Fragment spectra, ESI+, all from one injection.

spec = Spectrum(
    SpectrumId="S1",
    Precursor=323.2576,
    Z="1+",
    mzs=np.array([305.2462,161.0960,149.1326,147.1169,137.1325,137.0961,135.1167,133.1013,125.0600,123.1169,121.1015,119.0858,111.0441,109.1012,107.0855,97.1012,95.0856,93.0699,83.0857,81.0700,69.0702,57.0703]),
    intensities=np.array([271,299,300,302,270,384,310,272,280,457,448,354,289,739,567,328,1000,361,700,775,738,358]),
    label=["C20H33O2+ (loss of H2O)","C11H13O+","C11H17+","C11H15+","","C9H13O+","C10H15+","C10H13+","","C9H15+","C9H13+","C9H11+","","C8H13+","C8H11+","C7H13+","C7H11+","C7H9+","C6H11+","C6H9+","C5H9+","C4H9+"]
)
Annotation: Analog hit: FA 20:4 | [M+H]+ | delta +18.0106 | +H2O. Ion formula C20H35O3+. Reads as water added: a hydrated form, or a less dehydrated ion of the same compound. The link is tentative. Retention time: 4.5 min.

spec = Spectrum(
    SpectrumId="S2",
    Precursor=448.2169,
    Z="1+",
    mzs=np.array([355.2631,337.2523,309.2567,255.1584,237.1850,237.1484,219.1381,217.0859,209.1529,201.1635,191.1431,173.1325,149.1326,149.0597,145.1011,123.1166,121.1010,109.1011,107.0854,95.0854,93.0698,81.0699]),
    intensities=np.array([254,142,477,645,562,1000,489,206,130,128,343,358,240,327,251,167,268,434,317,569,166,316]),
    label=["","","","C14H23O4+","C15H25O2+","C14H21O3+","C14H19O2+","C13H13O3+","C13H21O2+","C15H21+","C13H19O+","C13H17+","C11H17+","C9H9O2+","C11H13+","C9H15+","C9H13+","C8H13+","C8H11+","C7H11+","C7H9+","C6H9+"]
)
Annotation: Likely formula C20H30O10 ([M+NH4]+, ion C20H34NO10+). Retention time: 4.3 min.

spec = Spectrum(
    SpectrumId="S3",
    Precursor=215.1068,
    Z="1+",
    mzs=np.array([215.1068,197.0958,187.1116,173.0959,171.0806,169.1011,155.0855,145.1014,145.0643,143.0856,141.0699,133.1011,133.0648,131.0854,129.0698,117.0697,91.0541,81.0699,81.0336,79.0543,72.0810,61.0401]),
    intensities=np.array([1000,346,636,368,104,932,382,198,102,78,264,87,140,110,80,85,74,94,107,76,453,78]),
    label=["precursor","C14H13O+ (loss of H2O)","C13H15O+ (loss of CO)","C12H13O+ (loss of C2H2O)","C12H11O+ (loss of C2H4O)","C13H13+ (loss of CH2O2)","C12H11+ (loss of C2H4O2)","C11H13+ (loss of C3H2O2)","C10H9O+ (loss of C4H6O)","C11H11+ (loss of C3H4O2)","C11H9+ (loss of C3H6O2)","C10H13+ (loss of C4H2O2)","C9H9O+ (loss of C5H6O)","C10H11+ (loss of C4H4O2)","C10H9+ (loss of C4H6O2)","C9H9+ (loss of C5H6O2)","C7H7+","C6H9+","C5H5O+","C6H7+","",""]
)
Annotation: Composition C14H15O2+; not identified further. Retention time: 4.0 min.

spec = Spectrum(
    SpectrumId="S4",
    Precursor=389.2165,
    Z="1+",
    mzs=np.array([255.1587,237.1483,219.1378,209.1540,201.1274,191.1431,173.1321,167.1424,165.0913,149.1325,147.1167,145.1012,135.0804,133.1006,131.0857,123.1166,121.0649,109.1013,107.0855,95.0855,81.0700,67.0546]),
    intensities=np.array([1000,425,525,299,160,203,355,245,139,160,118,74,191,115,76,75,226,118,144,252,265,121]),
    label=["C14H23O4+","C14H21O3+","","C13H21O2+","C14H17O+","C13H19O+","C13H17+","C11H19O+","C10H13O2+","C11H17+","C11H15+","C11H13+","C9H11O+","C10H13+","C10H11+","C9H15+","C8H9O+","C8H13+","C8H11+","C7H11+","C6H9+","C5H7+"]
)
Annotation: Likely formula C19H32O8 ([M+H]+, ion C19H33O8+). Retention time: 4.2 min.

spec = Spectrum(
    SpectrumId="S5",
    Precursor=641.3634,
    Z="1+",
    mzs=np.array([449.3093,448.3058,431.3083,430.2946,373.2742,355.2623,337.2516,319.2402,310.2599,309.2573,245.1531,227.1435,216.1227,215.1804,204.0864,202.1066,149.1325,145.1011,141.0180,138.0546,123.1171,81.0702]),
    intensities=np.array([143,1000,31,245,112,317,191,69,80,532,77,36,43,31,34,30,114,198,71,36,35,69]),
    label=["","C26H42NO5+","","C26H40NO4+","C24H37O3+","C24H35O2+","C24H33O+","","","C23H33+","C16H21O2+","","C10H18NO4+","","","","C11H17+","C11H13+","C6H5O4+","","","C6H9+"]
)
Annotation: Likely formula C32H49NO11 ([M+NH4]+, ion C32H53N2O11+). Likely class: Steroids and steroid derivatives. Retention time: 4.3 min.
Possible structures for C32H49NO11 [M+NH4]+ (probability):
CC(CCC(=O)NCC(=O)O)C1CCC2C3CCC4CC(OC(=O)C(O)C(O)C(O)C(O)C=O)CCC4(C)C3CC(=O)C12C (in silico) (0.08)
CC(CCC(=O)NCC(=O)O)C1CCC2C3CCC4CC(OC5OC(C(=O)O)C(O)C(O)C5O)CCC4(C)C3CC(=O)C12C (in silico) (0.06)
none of these (0.86)

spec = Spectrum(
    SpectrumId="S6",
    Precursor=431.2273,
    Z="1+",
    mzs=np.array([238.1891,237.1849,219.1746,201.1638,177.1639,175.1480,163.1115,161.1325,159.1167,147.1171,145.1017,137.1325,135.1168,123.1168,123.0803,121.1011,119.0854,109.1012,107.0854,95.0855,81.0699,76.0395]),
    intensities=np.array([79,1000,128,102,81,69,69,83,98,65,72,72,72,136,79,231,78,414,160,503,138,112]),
    label=["","C15H25O2+","C15H23O+","C15H21+","C13H21+","C13H19+","C11H15O+","C12H17+","C12H15+","C11H15+","C11H13+","C10H17+","C10H15+","C9H15+","C8H11O+","C9H13+","C9H11+","C8H13+","C8H11+","C7H11+","C6H9+",""]
)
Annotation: Composition C21H35O9+; not identified further. Retention time: 4.0 min.

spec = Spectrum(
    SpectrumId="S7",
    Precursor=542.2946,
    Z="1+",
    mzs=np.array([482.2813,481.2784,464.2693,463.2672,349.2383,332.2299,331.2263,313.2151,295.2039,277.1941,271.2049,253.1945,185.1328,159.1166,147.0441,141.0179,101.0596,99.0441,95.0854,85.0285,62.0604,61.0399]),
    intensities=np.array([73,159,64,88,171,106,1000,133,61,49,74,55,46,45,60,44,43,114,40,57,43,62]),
    label=["","C26H41O8+ (loss of CH3NO2)","","C26H39O7+ (loss of CH5NO3)","C21H33O4+","","C21H31O3+","C21H29O2+","","C21H25+","C19H27O+","C19H25+","C14H17+","C12H15+","C9H7O2+","C6H5O4+","C5H9O2+","C5H7O2+","C7H11+","C4H5O2+","",""]
)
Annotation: Likely formula C27H40O10 ([M+NH4]+, ion C27H44NO10+). Retention time: 4.1 min.
Possible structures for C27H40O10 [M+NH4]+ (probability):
CC12CC(=O)C3C(CCC4CC(O)CCC43C)C1CCC2C(=O)COC1OC(C(=O)O)C(O)C(O)C1O (0.07)
CC12CC(=O)C3C(CCC4CC(OC5OC(C(=O)O)C(O)C(O)C5O)CCC43C)C1CCC2C(=O)CO (0.06)
none of these (0.87)

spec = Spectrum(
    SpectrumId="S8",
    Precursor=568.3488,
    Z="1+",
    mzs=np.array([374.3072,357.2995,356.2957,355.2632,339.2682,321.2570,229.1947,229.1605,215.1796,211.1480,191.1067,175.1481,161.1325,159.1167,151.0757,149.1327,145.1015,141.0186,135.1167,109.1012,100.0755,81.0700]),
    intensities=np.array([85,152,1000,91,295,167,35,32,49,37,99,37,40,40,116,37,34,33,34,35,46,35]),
    label=["","","C24H38NO+","C24H35O2+","C24H35O+","","","","C16H23+","","C12H15O2+","","","","C9H11O2+","","","","","","C5H10NO+",""]
)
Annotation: Likely formula C30H49NO9 ([M+H]+, ion C30H50NO9+). Likely class: Steroids and steroid derivatives. Retention time: 4.6 min.
Possible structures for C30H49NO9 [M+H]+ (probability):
CC(CCC(N)=O)C1CCC2C3CCC4CC(OC5OC(C(=O)O)C(O)C(O)C5O)CCC4(C)C3CC(O)C12C (in silico) (0.20)
none of these (0.80)

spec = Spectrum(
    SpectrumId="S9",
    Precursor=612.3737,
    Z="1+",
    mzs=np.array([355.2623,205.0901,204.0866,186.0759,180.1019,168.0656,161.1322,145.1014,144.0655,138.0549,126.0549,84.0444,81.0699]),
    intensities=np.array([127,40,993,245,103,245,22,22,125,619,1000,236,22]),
    label=["C24H35O2+","","C8H14NO5+","C8H12NO4+","C10H14NO2+","C8H10NO3+","","","C6H10NO3+","C7H8NO2+","C6H8NO2+","C4H6NO+",""]
)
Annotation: Likely formula C32H53NO10 ([M+H]+, ion C32H54NO10+). Likely class: Steroids and steroid derivatives. Retention time: 4.3 min.
Possible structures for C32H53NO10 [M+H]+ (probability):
CC(=O)NC1C(OC2CCC3(C)C(C2)C(O)C(O)C2C4CCC(C(C)CCC(=O)O)C4(C)CCC23)OC(CO)C(O)C1O (0.12)
CC(=O)NC1C(OC2CCC3(C)C(C2)CC(O)C2C3CC(O)C3(C)C(C(C)CCC(=O)O)CCC23)OC(CO)C(O)C1O (0.11)
CC(=O)NC1C(OC2C(O)C3C4CCC(C(C)CCC(=O)O)C4(C)CCC3C3(C)CCC(O)CC23)OC(CO)C(O)C1O (in silico) (0.06)
none of these (0.71)

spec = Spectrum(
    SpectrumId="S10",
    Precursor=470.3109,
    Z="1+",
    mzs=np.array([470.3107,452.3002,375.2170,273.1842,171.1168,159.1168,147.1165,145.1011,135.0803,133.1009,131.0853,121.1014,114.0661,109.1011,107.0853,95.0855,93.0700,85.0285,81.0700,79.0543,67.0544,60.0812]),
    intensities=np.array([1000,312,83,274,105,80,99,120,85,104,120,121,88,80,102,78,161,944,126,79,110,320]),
    label=["precursor","C25H42NO6+ (loss of H2O)","C22H31O5+ (loss of C3H13NO2)","","C13H15+","C12H15+","C11H15+","C11H13+","C9H11O+","C10H13+","C10H11+","C9H13+","","C8H13+","C8H11+","C7H11+","C7H9+","C4H5O2+","C6H9+","C6H7+","C5H7+","C3H10N+"]
)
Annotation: Likely formula C25H43NO7 ([M+H]+, ion C25H44NO7+). Likely class: Fatty Acyls. Retention time: 4.2 min.

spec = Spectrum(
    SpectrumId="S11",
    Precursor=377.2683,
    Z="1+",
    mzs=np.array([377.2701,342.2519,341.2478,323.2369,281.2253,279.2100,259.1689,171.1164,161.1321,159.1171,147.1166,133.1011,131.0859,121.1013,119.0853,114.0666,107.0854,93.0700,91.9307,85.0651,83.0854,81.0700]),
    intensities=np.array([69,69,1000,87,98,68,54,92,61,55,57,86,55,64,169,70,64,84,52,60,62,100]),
    label=["precursor","","C23H33O2+ (loss of 2 H2O)","C23H31O+ (loss of 3 H2O)","C21H29+ (loss of C2H8O4)","C21H27+ (loss of C2H10O4)","C17H23O2+","C13H15+","C12H17+","C12H15+","C11H15+","C10H13+","C10H11+","C9H13+","C9H11+","","C8H11+","C7H9+","","C5H9O+","C6H11+","C6H9+"]
)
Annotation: Composition C23H37O4+; not identified further. Likely class: Steroids and steroid derivatives. Retention time: 4.6 min.
Possible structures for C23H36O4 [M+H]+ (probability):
CC12CCC(O)CC1CCC1C2CCC2(C)C(C3COC(=O)C3)CCC12O (0.09)
CC(CC(=O)O)C1CCC2C3C=CC4CC(O)CCC4(C)C3CC(O)C12C (0.04)
CC(CCC(=O)O)C1CCC2C3CCC4CC(O)CCC4(C)C3CC3OC312 (0.03)
none of these (0.84)

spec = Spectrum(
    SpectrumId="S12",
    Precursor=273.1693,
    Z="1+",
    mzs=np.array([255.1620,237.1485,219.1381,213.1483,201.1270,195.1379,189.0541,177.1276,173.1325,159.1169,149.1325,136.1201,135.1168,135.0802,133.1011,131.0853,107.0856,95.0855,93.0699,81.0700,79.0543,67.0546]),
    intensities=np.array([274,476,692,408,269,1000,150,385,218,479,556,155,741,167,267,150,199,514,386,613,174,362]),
    label=["","C14H21O3+ (loss of 2 H2O)","C14H19O2+ (loss of 3 H2O)","C12H21O3+ (loss of C2H4O2)","C14H17O+ (loss of H8O4)","C12H19O2+ (loss of C2H6O3)","","C12H17O+ (loss of C2H8O4)","C13H17+","C12H15+","C11H17+","","C10H15+","C9H11O+","C10H13+","C10H11+","C8H11+","C7H11+","C7H9+","C6H9+","C6H7+","C5H7+"]
)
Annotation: Likely formula C14H24O5 ([M+H]+, ion C14H25O5+). Retention time: 4.2 min.
Possible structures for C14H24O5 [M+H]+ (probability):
8-[5-(carboxymethyl)oxolan-2-yl]octanoic acid, O=C(O)CCCCCCCC1CCC(CC(=O)O)O1 (0.34)
none of these (0.66)

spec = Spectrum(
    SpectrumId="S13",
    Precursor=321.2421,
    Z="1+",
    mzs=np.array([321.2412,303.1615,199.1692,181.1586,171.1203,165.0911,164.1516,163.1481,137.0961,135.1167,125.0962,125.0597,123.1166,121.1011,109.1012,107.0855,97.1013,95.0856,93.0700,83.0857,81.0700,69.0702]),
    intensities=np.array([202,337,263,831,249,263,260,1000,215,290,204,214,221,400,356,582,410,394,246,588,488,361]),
    label=["precursor","","C12H23O2+","C12H21O+","","C10H13O2+","","C12H19+","C9H13O+","C10H15+","C8H13O+","C7H9O2+","C9H15+","C9H13+","C8H13+","C8H11+","C7H13+","C7H11+","C7H9+","C6H11+","C6H9+","C5H9+"]
)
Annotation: Composition C20H33O3+; not identified further. Retention time: 4.6 min.

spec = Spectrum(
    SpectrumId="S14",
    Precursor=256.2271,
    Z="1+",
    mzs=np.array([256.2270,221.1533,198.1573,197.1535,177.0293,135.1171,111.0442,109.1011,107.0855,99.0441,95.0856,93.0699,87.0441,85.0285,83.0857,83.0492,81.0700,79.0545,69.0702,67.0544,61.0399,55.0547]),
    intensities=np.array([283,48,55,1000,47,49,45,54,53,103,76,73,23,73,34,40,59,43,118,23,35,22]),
    label=["precursor","","","C12H21O2+ (loss of C3H9N)","","C10H15+","C6H7O2+","C8H13+","C8H11+","C5H7O2+","C7H11+","C7H9+","","C4H5O2+","","","C6H9+","C6H7+","C5H9+","","",""]
)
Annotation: Likely formula C15H30NO2 ([M]+, ion C15H30NO2+). Retention time: 4.4 min.

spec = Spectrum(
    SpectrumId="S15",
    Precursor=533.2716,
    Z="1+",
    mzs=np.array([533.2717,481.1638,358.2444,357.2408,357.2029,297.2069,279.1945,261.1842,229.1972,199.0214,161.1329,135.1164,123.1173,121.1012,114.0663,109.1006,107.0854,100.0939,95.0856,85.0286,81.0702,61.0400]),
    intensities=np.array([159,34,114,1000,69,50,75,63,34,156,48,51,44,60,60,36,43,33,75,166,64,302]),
    label=["precursor","","","C21H34NaO3+","C20H30NaO4+","C17H29O4+","C17H27O3+","C17H25O2+","","C6H8NaO6+","C12H17+","C10H15+","C9H15+","C9H13+","","","C8H11+","","C7H11+","C4H5O2+","C6H9+",""]
)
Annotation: Likely formula C27H42O9 ([M+Na]+, ion C27H42NaO9+). Retention time: 4.7 min.

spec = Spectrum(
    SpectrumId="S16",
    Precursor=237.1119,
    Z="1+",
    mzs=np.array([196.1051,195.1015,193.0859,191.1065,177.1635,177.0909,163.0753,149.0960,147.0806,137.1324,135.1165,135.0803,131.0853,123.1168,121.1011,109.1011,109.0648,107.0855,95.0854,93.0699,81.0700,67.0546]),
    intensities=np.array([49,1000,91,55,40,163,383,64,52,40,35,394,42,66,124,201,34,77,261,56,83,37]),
    label=["","C11H15O3+ (loss of C2H2O)","C11H13O3+ (loss of C2H4O)","C12H15O2+ (loss of CH2O2)","","C11H13O2+ (loss of C2H4O2)","C10H11O2+ (loss of C3H6O2)","C10H13O+ (loss of C3H4O3)","C10H11O+ (loss of C3H6O3)","","","C9H11O+","C10H11+","C9H15+","C9H13+","C8H13+","","C8H11+","C7H11+","C7H9+","C6H9+",""]
)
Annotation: Composition C13H17O4+; not identified further. Retention time: 4.1 min.

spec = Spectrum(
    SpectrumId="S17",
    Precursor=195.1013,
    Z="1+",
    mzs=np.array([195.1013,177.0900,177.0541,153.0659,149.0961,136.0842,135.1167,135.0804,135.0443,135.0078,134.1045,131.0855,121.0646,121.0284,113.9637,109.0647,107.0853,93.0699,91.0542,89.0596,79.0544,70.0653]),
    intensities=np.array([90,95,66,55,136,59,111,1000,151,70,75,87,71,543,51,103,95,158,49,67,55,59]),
    label=["precursor","C11H13O2+ (loss of H2O)","","","C10H13O+ (loss of CH2O2)","","","C9H11O+ (loss of C2H4O2)","C8H7O2+ (loss of C3H8O)","","","C10H11+ (loss of CH2O2 + H2O)","C8H9O+ (loss of C3H6O2)","C7H5O2+ (loss of C4H10O)","","C7H9O+ (loss of C4H6O2)","C8H11+ (loss of C3H4O3)","C7H9+","C7H7+","","C6H7+",""]
)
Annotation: Composition C11H15O3+; not identified further. Possibly an in-source product of S16. Retention time: 4.1 min.

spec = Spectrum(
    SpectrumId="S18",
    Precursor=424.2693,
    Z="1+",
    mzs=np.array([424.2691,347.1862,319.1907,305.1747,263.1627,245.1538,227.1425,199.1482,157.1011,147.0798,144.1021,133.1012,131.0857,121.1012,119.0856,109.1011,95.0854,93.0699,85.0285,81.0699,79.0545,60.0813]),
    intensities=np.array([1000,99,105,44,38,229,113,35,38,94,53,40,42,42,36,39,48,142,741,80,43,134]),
    label=["precursor","C20H27O5+ (loss of C3H11NO)","C19H27O4+","C18H25O4+","","C16H21O2+","C16H19O+","C15H19+","C12H13+","C10H11O+","C7H14NO2+","C10H13+","C10H11+","C9H13+","C9H11+","C8H13+","C7H11+","C7H9+","C4H5O2+","C6H9+","C6H7+","C3H10N+"]
)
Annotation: Lipid: CAR 16:4;O2 (C23H37NO6, [M+H]+). Only the carbons, unsaturation and extra oxygens of the chain are known. Retention time: 4.4 min.

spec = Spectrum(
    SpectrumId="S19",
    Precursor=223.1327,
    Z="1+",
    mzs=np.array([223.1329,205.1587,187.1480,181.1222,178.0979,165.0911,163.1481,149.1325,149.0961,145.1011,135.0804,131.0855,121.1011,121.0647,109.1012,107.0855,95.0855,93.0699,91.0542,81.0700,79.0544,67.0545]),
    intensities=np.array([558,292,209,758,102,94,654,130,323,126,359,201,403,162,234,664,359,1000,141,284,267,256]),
    label=["precursor","","","C11H17O2+ (loss of C2H2O)","C11H14O2+•","C10H13O2+ (loss of C3H6O)","","C11H17+ (loss of C2H2O3)","C10H13O+ (loss of C3H6O2)","C11H13+ (loss of C2H6O3)","C9H11O+ (loss of C4H8O2)","C10H11+ (loss of C3H8O3)","C9H13+","C8H9O+","C8H13+","C8H11+","C7H11+","C7H9+","C7H7+","C6H9+","C6H7+","C5H7+"]
)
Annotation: Composition C13H19O3+; not identified further. Retention time: 4.1 min.

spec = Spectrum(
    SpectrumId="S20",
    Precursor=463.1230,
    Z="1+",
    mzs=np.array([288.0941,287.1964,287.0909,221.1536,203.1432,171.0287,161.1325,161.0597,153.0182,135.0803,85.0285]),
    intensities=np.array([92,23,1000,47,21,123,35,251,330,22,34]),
    label=["","","C16H15O5+","","","C7H7O5+","","C10H9O2+","C7H5O4+","",""]
)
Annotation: Composition C22H23O11+; not identified further. Likely class: Flavonoids. Retention time: 4.0 min.

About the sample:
Species: Homo sapiens
Acquired on: Q Exactive
Study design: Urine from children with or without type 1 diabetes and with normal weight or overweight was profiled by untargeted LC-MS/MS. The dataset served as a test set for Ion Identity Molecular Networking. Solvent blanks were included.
Material: urine
Clinical group: type 1 diabetes, overweight
Method: C18 RP-UHPLC, positive mode, Q Exactive
Dataset: IIN - Seed Urine Data
